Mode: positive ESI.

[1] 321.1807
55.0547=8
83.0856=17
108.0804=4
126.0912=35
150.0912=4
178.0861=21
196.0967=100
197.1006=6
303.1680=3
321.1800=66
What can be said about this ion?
Ion formula probably C17H25N2O4+. (p = 0.81). RT = 3.2 min.
Peak formulas, by exact mass: 321.1800 = precursor; 196.0967 = C10H14NO3+; 178.0861 = C10H12NO2+; 126.0912 = C7H12NO+; 83.0856 = C6H11+; 55.0547 = C4H7+

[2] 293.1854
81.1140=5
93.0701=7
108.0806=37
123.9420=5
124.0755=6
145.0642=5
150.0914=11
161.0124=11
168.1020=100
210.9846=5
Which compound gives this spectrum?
Composition C16H25N2O3+; not identified further. (p = 0.98). RT = 3.2 min.
Peak formulas, by exact mass: 168.1020 = C9H14NO2+; 150.0914 = C9H12NO+; 145.0642 = C10H9O+; 124.0755 = C7H10NO+; 108.0806 = C7H10N+; 93.0701 = C7H9+

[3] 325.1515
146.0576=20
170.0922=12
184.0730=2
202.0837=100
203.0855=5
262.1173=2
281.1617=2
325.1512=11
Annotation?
Composition C17H22N2NaO3+; not identified further. This ion alone may not settle the call. (p = 0.94). RT = 3.2 min.
Peak formulas, by exact mass: 325.1512 = precursor; 202.0837 = C10H13NNaO2+; 146.0576 = C7H9NNaO+

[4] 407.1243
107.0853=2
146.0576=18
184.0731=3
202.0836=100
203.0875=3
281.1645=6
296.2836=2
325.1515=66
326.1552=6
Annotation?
No annotation. RT = 3.2 min

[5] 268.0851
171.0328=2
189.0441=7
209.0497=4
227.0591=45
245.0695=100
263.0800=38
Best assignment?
Not annotated. RT = 3.3 min

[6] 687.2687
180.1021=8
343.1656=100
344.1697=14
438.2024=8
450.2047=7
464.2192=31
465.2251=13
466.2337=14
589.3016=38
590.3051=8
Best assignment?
No annotation. RT = 3.3 min

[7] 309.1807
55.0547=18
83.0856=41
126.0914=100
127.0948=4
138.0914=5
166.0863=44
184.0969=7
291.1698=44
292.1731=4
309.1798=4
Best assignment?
Formula only (level 4): C16H24N2O4, [M+H]+. RT = 3.3 min.
Peak formulas, by exact mass: 309.1798 = precursor; 291.1698 = C16H23N2O3+; 184.0969 = C9H14NO3+; 166.0863 = C9H12NO2+; 138.0914 = C8H12NO+; 126.0914 = C7H12NO+; 83.0856 = C6H11+; 55.0547 = C4H7+

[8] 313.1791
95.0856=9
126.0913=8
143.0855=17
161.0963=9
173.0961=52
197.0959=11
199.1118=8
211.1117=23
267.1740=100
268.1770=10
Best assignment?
Composition C20H25O3+; not identified further. (p = 1.00). RT = 3.3 min.
Peak formulas, by exact mass: 267.1740 = C19H23O+; 211.1117 = C15H15O+; 199.1118 = C14H15O+; 197.0959 = C14H13O+; 173.0961 = C12H13O+; 161.0963 = C11H13O+; 143.0855 = C11H11+; 95.0856 = C7H11+

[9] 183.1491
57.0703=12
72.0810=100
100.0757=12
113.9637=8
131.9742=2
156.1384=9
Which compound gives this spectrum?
Composition C10H19N2O+; not identified further. (p = 1.00). RT = 3.3 min.
Peak formulas, by exact mass: 156.1384 = C9H18NO+; 100.0757 = C5H10NO+; 72.0810 = C4H10N+; 57.0703 = C4H9+

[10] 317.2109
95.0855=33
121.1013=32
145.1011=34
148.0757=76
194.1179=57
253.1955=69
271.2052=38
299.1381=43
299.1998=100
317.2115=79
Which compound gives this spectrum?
Composition C20H29O3+; not identified further. (p = 0.99). RT = 3.4 min.
Peak formulas, by exact mass: 317.2115 = precursor; 299.1998 = C20H27O2+; 271.2052 = C19H27O+; 253.1955 = C19H25+; 145.1011 = C11H13+; 121.1013 = C9H13+; 95.0855 = C7H11+

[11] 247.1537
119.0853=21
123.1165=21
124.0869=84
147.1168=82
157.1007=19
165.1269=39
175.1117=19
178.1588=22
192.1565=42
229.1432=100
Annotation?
C12H23O5+; most likely C12H22O5 as [M+H]+. No structure assigned. (p = 0.98). RT = 3.4 min.
Peak formulas, by exact mass: 229.1432 = C12H21O4+; 175.1117 = C12H15O+; 165.1269 = C11H17O+; 157.1007 = C12H13+; 147.1168 = C11H15+; 123.1165 = C9H15+; 119.0853 = C9H11+
Structure candidates for C12H22O5 [M+H]+, most likely first: 0.30 3-hydroxydodecanedioic acid, O=C(O)CCCCCCCCC(O)CC(=O)O; 0.06 5-hydroxydodecanedioic acid, O=C(O)CCCCCCC(O)CCCC(=O)O; 0.04 6-hydroxydodecanedioic acid, O=C(O)CCCCCC(O)CCCCC(=O)O; 0.60 other

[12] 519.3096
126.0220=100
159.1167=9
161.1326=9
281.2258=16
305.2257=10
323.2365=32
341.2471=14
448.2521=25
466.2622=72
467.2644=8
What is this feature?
C25H47N2O7S+; most likely C25H43NO7S as [M+NH4]+. No structure assigned. Class: Steroids and steroid derivatives. (p = 0.75). RT = 3.4 min.
Peak formulas, by exact mass: 466.2622 = C25H40NO5S+; 448.2521 = C25H38NO4S+; 341.2471 = C23H33O2+; 281.2258 = C21H29+; 161.1326 = C12H17+; 159.1167 = C12H15+; 126.0220 = C2H8NO3S+
Structure candidates for C25H43NO7S [M+NH4]+, most likely first: 0.10 CC(CC(=O)NCCS(=O)(=O)O)C1CCC2C3C(O)C(O)C4CC(O)CCC4(C)C3CCC12C (in silico); 0.08 CC(CC(=O)NCCS(=O)(=O)O)C1CCC2C3C(O)CC4CC(O)CCC4(C)C3CC(O)C12C; 0.82 other

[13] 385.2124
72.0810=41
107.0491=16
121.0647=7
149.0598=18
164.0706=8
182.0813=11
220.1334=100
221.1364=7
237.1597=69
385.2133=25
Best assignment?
Composition C22H29N2O4+; not identified further. (p = 0.98). RT = 3.4 min.
Peak formulas, by exact mass: 385.2133 = precursor; 237.1597 = C13H21N2O2+; 220.1334 = C13H18NO2+; 182.0813 = C9H12NO3+; 164.0706 = C9H10NO2+; 149.0598 = C9H9O2+; 121.0647 = C8H9O+; 107.0491 = C7H7O+; 72.0810 = C4H10N+

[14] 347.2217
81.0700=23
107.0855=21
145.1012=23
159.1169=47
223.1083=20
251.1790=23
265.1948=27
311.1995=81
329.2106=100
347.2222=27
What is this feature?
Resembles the [M+H]+ spectrum of Digitoxigenin (CC12CCC(O)CC1CCC1C2CCC2(C)C(C3=CC(=O)OC3)CCC12O, m/z 375.2530); the precursor differs by -C2H4. Ion C21H31O4+, neutral C21H30O4. The scaffold is a hypothesis. RT = 3.4 min.
Peak formulas, by exact mass: 347.2222 = precursor; 329.2106 = C21H29O3+; 311.1995 = C21H27O2+; 265.1948 = C20H25+; 251.1790 = C19H23+; 159.1169 = C12H15+; 145.1012 = C11H13+; 107.0855 = C8H11+; 81.0700 = C6H9+

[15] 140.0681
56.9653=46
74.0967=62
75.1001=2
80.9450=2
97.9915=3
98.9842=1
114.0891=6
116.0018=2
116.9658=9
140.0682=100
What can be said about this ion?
Not annotated. RT = 3.4 min

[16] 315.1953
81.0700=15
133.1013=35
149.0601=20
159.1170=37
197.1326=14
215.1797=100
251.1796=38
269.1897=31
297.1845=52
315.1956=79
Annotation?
Composition C20H27O3+; not identified further. (p = 0.99). RT = 3.5 min.
Peak formulas, by exact mass: 315.1956 = precursor; 297.1845 = C20H25O2+; 269.1897 = C19H25O+; 251.1796 = C19H23+; 215.1797 = C16H23+; 197.1326 = C15H17+; 159.1170 = C12H15+; 149.0601 = C9H9O2+; 133.1013 = C10H13+; 81.0700 = C6H9+

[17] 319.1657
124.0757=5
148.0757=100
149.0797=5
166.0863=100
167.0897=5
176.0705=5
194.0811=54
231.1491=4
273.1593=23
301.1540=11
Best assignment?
Composition C17H23N2O4+; not identified further. (p = 0.99). RT = 3.5 min.
Peak formulas, by exact mass: 301.1540 = C17H21N2O3+; 273.1593 = C16H21N2O2+; 231.1491 = C14H19N2O+; 194.0811 = C10H12NO3+; 176.0705 = C10H10NO2+; 166.0863 = C9H12NO2+; 148.0757 = C9H10NO+; 124.0757 = C7H10NO+

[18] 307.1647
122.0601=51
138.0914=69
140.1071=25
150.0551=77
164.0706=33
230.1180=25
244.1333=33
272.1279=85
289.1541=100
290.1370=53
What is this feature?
Composition C16H23N2O4+; not identified further. (p = 0.98). RT = 3.5 min.
Peak formulas, by exact mass: 289.1541 = C16H21N2O3+; 272.1279 = C16H18NO3+; 244.1333 = C15H18NO2+; 230.1180 = C14H16NO2+; 164.0706 = C9H10NO2+; 150.0551 = C8H8NO2+; 140.1071 = C8H14NO+; 138.0914 = C8H12NO+; 122.0601 = C7H8NO+

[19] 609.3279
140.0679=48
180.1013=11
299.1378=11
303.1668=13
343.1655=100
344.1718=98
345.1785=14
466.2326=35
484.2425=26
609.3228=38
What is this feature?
Composition C33H45N4O7+; not identified further. (p = 0.93). RT = 3.5 min.
Peak formulas, by exact mass: 609.3228 = precursor; 484.2425 = C26H34N3O6+; 466.2326 = C26H32N3O5+; 345.1785 = C16H27NO7+•; 344.1718 = C16H26NO7+; 343.1655 = C19H23N2O4+; 303.1668 = C12H23N4O5+; 299.1378 = C17H19N2O3+; 180.1013 = C10H14NO2+

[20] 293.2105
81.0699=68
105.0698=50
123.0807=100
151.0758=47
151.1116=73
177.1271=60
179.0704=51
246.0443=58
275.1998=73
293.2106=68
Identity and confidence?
Composition C18H29O3+; not identified further. (p = 1.00). RT = 3.6 min.
Peak formulas, by exact mass: 293.2106 = precursor; 275.1998 = C18H27O2+; 179.0704 = C10H11O3+; 177.1271 = C12H17O+; 151.1116 = C10H15O+; 151.0758 = C9H11O2+; 123.0807 = C8H11O+; 105.0698 = C8H9+; 81.0699 = C6H9+

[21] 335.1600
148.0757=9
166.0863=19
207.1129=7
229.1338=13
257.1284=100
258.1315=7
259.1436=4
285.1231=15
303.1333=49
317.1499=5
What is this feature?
C17H23N2O5+; most likely C17H22N2O5 as [M+H]+. No structure assigned. (p = 0.94). RT = 3.6 min.
Peak formulas, by exact mass: 317.1499 = C17H21N2O4+; 303.1333 = C16H19N2O4+; 285.1231 = C16H17N2O3+; 259.1436 = C15H19N2O2+; 257.1284 = C15H17N2O2+; 229.1338 = C14H17N2O+; 207.1129 = C11H15N2O2+; 166.0863 = C9H12NO2+; 148.0757 = C9H10NO+

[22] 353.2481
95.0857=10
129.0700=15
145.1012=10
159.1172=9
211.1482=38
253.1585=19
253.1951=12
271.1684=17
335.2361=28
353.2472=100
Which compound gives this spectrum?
Composition C24H33O2+; not identified further. Class: Steroids and steroid derivatives. Possibly formed in the source. (p = 0.94). RT = 3.6 min.
Peak formulas, by exact mass: 353.2472 = precursor; 335.2361 = C24H31O+; 271.1684 = C18H23O2+; 253.1951 = C19H25+; 253.1585 = C18H21O+; 211.1482 = C16H19+; 159.1172 = C12H15+; 145.1012 = C11H13+; 129.0700 = C10H9+; 95.0857 = C7H11+

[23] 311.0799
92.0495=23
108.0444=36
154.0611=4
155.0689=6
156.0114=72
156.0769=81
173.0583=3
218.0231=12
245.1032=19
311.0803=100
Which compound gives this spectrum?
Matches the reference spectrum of Sulfadimethoxine. Formula C12H14N4O4S, ion [M+H]+, structure COc1cc(NS(=O)(=O)c2ccc(N)cc2)nc(OC)n1. The isomer Sulfadoxine (COc1ncnc(NS(=O)(=O)c2ccc(N)cc2)c1OC) fits about as well. RT = 3.6 min.
Peak formulas, by exact mass: 311.0803 = precursor; 245.1032 = C12H13N4O2+; 218.0231 = C6H8N3O4S+; 156.0769 = C6H10N3O2+; 156.0114 = C6H6NO2S+; 154.0611 = C6H8N3O2+; 108.0444 = C6H6NO+; 92.0495 = C6H6N+

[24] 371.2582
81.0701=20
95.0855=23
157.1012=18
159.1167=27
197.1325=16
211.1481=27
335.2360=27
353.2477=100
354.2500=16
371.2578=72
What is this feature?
Composition C24H35O3+; not identified further. (p = 1.00). RT = 3.7 min.
Peak formulas, by exact mass: 371.2578 = precursor; 353.2477 = C24H33O2+; 335.2360 = C24H31O+; 211.1481 = C16H19+; 197.1325 = C15H17+; 159.1167 = C12H15+; 157.1012 = C12H13+; 95.0855 = C7H11+; 81.0701 = C6H9+

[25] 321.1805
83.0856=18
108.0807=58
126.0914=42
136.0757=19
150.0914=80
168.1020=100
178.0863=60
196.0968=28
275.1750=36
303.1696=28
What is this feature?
Composition C17H25N2O4+; not identified further. (p = 1.00). RT = 3.7 min.
Peak formulas, by exact mass: 303.1696 = C17H23N2O3+; 275.1750 = C16H23N2O2+; 196.0968 = C10H14NO3+; 178.0863 = C10H12NO2+; 168.1020 = C9H14NO2+; 150.0914 = C9H12NO+; 136.0757 = C8H10NO+; 126.0914 = C7H12NO+; 108.0807 = C7H10N+; 83.0856 = C6H11+

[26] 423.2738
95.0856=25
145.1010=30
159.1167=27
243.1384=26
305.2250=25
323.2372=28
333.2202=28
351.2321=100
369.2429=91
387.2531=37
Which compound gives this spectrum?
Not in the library, but it fragments like 3a-7,12-diketo-cholanic-acid (CC(CCC(=O)O)C1CCC2C3C(=O)CC4CC(O)CCC4(C)C3CC(=O)C12C) offset by +18.0106 = +H2O. That gives C24H39O6+. Most simply water added: a hydrated form, or a less dehydrated ion of the same compound, position undetermined. The formula is firmer than the structure. RT = 3.7 min.
Peak formulas, by exact mass: 387.2531 = C24H35O4+; 369.2429 = C24H33O3+; 351.2321 = C24H31O2+; 323.2372 = C23H31O+; 305.2250 = C23H29+; 159.1167 = C12H15+; 145.1010 = C11H13+; 95.0856 = C7H11+

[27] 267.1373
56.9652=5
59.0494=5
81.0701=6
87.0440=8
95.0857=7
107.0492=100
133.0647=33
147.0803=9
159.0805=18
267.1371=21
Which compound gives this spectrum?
Composition C18H19O2+; not identified further. (p = 1.00). RT = 3.7 min.
Peak formulas, by exact mass: 267.1371 = precursor; 159.0805 = C11H11O+; 147.0803 = C10H11O+; 133.0647 = C9H9O+; 107.0492 = C7H7O+; 95.0857 = C7H11+; 87.0440 = C4H7O2+; 81.0701 = C6H9+; 59.0494 = C3H7O+

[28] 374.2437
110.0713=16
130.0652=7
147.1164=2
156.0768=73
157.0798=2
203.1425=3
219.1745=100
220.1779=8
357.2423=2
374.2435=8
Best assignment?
C21H32N3O3+; most likely C21H31N3O3 as [M+H]+. No structure assigned. (p = 0.98). RT = 3.7 min.
Peak formulas, by exact mass: 374.2435 = precursor; 219.1745 = C15H23O+; 156.0768 = C6H10N3O2+; 130.0652 = C9H8N+; 110.0713 = C5H8N3+
Structure candidates for C21H31N3O3 [M+H]+, most likely first: 0.20 CC(C)(C)c1cc(CNC(Cc2cnc[nH]2)C(=O)O)cc(C(C)(C)C)c1O (in silico); 0.80 other

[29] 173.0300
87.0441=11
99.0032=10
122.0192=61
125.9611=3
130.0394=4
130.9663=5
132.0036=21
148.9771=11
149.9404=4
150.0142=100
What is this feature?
Not annotated. RT = 3.8 min

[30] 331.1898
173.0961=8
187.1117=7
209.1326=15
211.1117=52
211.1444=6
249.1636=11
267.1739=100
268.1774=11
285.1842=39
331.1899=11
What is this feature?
Composition C20H27O4+; not identified further. (p = 1.00). RT = 3.8 min.
Peak formulas, by exact mass: 331.1899 = precursor; 285.1842 = C19H25O2+; 267.1739 = C19H23O+; 249.1636 = C19H21+; 211.1117 = C15H15O+; 209.1326 = C16H17+; 187.1117 = C13H15O+; 173.0961 = C12H13O+

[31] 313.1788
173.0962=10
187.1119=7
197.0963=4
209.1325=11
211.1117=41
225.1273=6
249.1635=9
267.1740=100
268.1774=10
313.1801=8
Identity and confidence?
Composition C20H25O3+; not identified further. (p = 1.00). RT = 3.8 min.
Peak formulas, by exact mass: 313.1801 = precursor; 267.1740 = C19H23O+; 249.1635 = C19H21+; 225.1273 = C16H17O+; 211.1117 = C15H15O+; 209.1325 = C16H17+; 197.0963 = C14H13O+; 187.1119 = C13H15O+; 173.0962 = C12H13O+

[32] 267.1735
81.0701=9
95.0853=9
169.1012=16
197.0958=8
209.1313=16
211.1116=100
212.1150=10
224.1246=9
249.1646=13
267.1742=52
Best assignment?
Composition C19H23O+; not identified further. (p = 0.99). RT = 3.9 min.
Peak formulas, by exact mass: 267.1742 = precursor; 249.1646 = C19H21+; 211.1116 = C15H15O+; 197.0958 = C14H13O+; 169.1012 = C13H13+; 95.0853 = C7H11+; 81.0701 = C6H9+

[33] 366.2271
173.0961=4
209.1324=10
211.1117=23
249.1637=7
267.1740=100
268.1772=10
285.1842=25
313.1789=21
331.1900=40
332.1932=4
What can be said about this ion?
C20H32NO5+; most likely C20H28O5 as [M+NH4]+. No structure assigned. Class: Prenol lipids. (p = 0.95). RT = 3.9 min.
Peak formulas, by exact mass: 331.1900 = C20H27O4+; 313.1789 = C20H25O3+; 285.1842 = C19H25O2+; 267.1740 = C19H23O+; 249.1637 = C19H21+; 173.0961 = C12H13O+

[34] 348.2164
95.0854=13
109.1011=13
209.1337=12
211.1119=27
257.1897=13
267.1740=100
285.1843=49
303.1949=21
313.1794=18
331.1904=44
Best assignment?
C20H30NO4+; most likely C20H26O4 as [M+NH4]+. No structure assigned. (p = 0.93). RT = 3.9 min.
Peak formulas, by exact mass: 331.1904 = C20H27O4+; 313.1794 = C20H25O3+; 303.1949 = C19H27O3+; 285.1843 = C19H25O2+; 267.1740 = C19H23O+; 257.1897 = C18H25O+; 109.1011 = C8H13+; 95.0854 = C7H11+
Structure candidates for C20H26O4 [M+NH4]+, most likely first: 0.12 15-Hydroxy-7-oxodehydroabietic acid, CC(C)(O)c1ccc2c(c1)C(=O)CC1C(C)(C(=O)O)CCCC21C; 0.05 C=C1C(=O)C23CCC4C(C)(C(=O)O)CCCC4(C)C2=CCC1(O)C3; 0.04 C=C1C(=O)C23CCC4C5(C)CCCC4(OC5=O)C2(C)CCC1(O)C3; 0.79 other

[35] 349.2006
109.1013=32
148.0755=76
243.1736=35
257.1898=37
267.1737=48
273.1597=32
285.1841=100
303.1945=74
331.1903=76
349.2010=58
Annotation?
C20H29O5+; most likely C20H28O5 as [M+H]+. No structure assigned. (p = 0.97). RT = 3.9 min.
Peak formulas, by exact mass: 349.2010 = precursor; 331.1903 = C20H27O4+; 303.1945 = C19H27O3+; 285.1841 = C19H25O2+; 267.1737 = C19H23O+; 257.1898 = C18H25O+; 243.1736 = C17H23O+; 109.1013 = C8H13+
Structure candidates for C20H28O5 [M+H]+, most likely first: 0.08 Gibberellin A53, C=C1CC23CC1(O)CCC2C1(C)CCCC(C)(C(=O)O)C1C3C(=O)O; 0.03 C=C1CC(=O)C2C(C)(C(=O)O)CCCC2(C)C1CCC(C)=CC(=O)O; 0.89 other

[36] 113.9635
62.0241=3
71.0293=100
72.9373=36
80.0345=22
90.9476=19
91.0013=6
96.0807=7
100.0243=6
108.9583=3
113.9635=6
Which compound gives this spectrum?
No annotation. RT = 3.9 min

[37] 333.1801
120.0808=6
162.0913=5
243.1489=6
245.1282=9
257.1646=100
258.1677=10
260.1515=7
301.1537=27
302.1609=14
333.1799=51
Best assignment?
C18H25N2O4+; most likely C18H24N2O4 as [M+H]+. No structure assigned. (p = 0.98). RT = 3.9 min.
Peak formulas, by exact mass: 333.1799 = precursor; 301.1537 = C17H21N2O3+; 257.1646 = C16H21N2O+; 245.1282 = C14H17N2O2+; 243.1489 = C15H19N2O+; 162.0913 = C10H12NO+; 120.0808 = C8H10N+

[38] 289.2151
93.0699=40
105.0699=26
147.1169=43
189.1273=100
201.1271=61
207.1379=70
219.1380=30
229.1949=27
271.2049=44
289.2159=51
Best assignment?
Composition C19H29O2+; not identified further. (p = 1.00). RT = 3.9 min.
Peak formulas, by exact mass: 289.2159 = precursor; 271.2049 = C19H27O+; 229.1949 = C17H25+; 219.1380 = C14H19O2+; 207.1379 = C13H19O2+; 201.1271 = C14H17O+; 189.1273 = C13H17O+; 147.1169 = C11H15+; 105.0699 = C8H9+; 93.0699 = C7H9+

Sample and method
Source: Mus musculus
Acquired on: Q Exactive
Preparation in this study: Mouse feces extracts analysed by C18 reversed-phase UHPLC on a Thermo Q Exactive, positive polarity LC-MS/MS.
This injection: genotype: wild type; material: feces; medium: low-fat diet
Dataset: SEED - Fpr1
Tags: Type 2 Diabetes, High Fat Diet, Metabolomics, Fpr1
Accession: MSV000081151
